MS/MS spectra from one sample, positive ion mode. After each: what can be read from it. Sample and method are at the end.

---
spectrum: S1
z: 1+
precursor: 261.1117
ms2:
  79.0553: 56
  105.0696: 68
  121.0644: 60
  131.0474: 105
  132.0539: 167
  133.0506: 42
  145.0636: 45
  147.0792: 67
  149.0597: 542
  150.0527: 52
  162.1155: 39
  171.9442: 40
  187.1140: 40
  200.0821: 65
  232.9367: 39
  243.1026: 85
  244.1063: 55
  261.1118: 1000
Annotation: Composition C15H17O4+; not identified further. Estimated probability 0.98. Eluted at 211 s.
Peak assignments: 105.0696 C8H9+ | 121.0644 C8H9O+ | 149.0597 C9H9O2+ | 200.0821 C13H12O2+• | 243.1026 C15H15O3+ | 261.1118 C15H17O4+ precursor

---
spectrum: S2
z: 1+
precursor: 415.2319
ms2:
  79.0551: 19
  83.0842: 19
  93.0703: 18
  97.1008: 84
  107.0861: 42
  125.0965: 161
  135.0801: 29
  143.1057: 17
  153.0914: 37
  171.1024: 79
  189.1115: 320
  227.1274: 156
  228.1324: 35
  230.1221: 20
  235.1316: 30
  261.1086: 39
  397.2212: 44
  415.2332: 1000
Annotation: Composition C21H35O8+; not identified further. Estimated probability 0.96. Eluted at 252 s.
Peak assignments: 93.0703 C7H9+ | 97.1008 C7H13+ | 107.0861 C8H11+ | 125.0965 C8H13O+ | 135.0801 C9H11O+ | 143.1057 C8H15O2+ | 153.0914 C9H13O2+ | 189.1115 C9H17O4+ | 227.1274 C12H19O4+ | 235.1316 C14H19O3+ | 397.2212 C21H33O7+ | 415.2332 C21H35O8+ precursor

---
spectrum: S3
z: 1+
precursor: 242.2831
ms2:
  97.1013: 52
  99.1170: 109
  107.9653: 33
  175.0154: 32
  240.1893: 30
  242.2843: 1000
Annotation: Composition C16H36N+; not identified further. Likely class: Organonitrogen compounds. Estimated probability 0.92. Eluted at 608 s.
Peak assignments: 97.1013 C7H13+ | 99.1170 C7H15+ | 242.2843 C16H36N+ precursor

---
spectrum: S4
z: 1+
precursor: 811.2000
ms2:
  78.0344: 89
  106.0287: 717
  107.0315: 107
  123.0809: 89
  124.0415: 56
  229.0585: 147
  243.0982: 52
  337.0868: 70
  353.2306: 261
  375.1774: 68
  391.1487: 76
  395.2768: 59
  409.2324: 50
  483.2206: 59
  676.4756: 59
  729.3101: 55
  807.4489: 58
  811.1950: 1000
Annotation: C42H31N6O12+; most likely C42H30N6O12 as [M+H]+. No structure assigned. Likely class: Carboxylic acids and derivatives. Estimated probability 1.00. Eluted at 242 s.
Peak assignments: 78.0344 C5H4N+ | 106.0287 C6H4NO+ | 123.0809 C8H11O+ | 811.1950 C42H31N6O12+ precursor
Candidates for C42H30N6O12 [M+H]+, with the chance of each: inositol hexanicotinate, O=C(OC1C(OC(=O)c2cccnc2)C(OC(=O)c2cccnc2)C(OC(=O)c2cccnc2)C(OC(=O)c2cccnc2)C1OC(=O)c1cccnc1)c1cccnc1, p=0.47 | O=C(OC1C(OC(=O)c2cccnc2)C(OC(=O)c2cccnc2)C(OC(=O)c2ccccn2)C(OC(=O)c2cccnc2)C1OC(=O)c1cccnc1)c1cccnc1, p=0.21 | O=C(OC1C(OC(=O)c2cccnc2)C(OC(=O)c2cccnc2)C(OC(=O)c2cccnc2)C(OC(=O)c2cccnc2)C1OC(=O)c1cccnc1)c1ccncc1, p=0.15 | none of these, p=0.17

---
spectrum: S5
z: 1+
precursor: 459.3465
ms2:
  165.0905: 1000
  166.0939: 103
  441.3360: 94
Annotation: Composition C29H47O4+; not identified further. Likely class: Prenol lipids. Estimated probability 1.00. Eluted at 380 s.
Peak assignments: 165.0905 C10H13O2+ | 441.3360 C29H45O3+

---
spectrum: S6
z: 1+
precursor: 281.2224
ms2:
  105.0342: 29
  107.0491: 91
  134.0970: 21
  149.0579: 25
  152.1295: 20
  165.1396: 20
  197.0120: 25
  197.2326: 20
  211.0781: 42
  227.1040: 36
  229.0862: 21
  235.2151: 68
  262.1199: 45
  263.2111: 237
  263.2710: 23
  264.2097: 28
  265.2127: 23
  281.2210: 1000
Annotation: Composition C16H29N2O2+; not identified further. Estimated probability 0.94. Eluted at 209 s.
Peak assignments: 105.0342 C7H5O+ | 107.0491 C7H7O+ | 134.0970 C9H12N+ | 263.2111 C16H27N2O+ | 281.2210 C16H29N2O2+ precursor

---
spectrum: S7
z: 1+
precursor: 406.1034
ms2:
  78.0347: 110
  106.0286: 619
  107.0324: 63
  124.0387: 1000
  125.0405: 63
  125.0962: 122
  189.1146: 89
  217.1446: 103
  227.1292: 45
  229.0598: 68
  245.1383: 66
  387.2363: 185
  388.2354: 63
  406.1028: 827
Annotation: Formula C16H18F3N3O4S ([M+H]+), rings plus double bonds: 8. No structure assigned. Eluted at 241 s.
Peak assignments: 106.0286 C6H4NO+ | 124.0387 C6H6NO2+ | 125.0962 C8H13O+ | 217.1446 C14H19NO+• | 406.1028 C16H19F3N3O4S+ precursor

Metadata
Organism: Homo sapiens
Mass spectrometer: maXis
Material: feces
Data set: Danone fermentation study
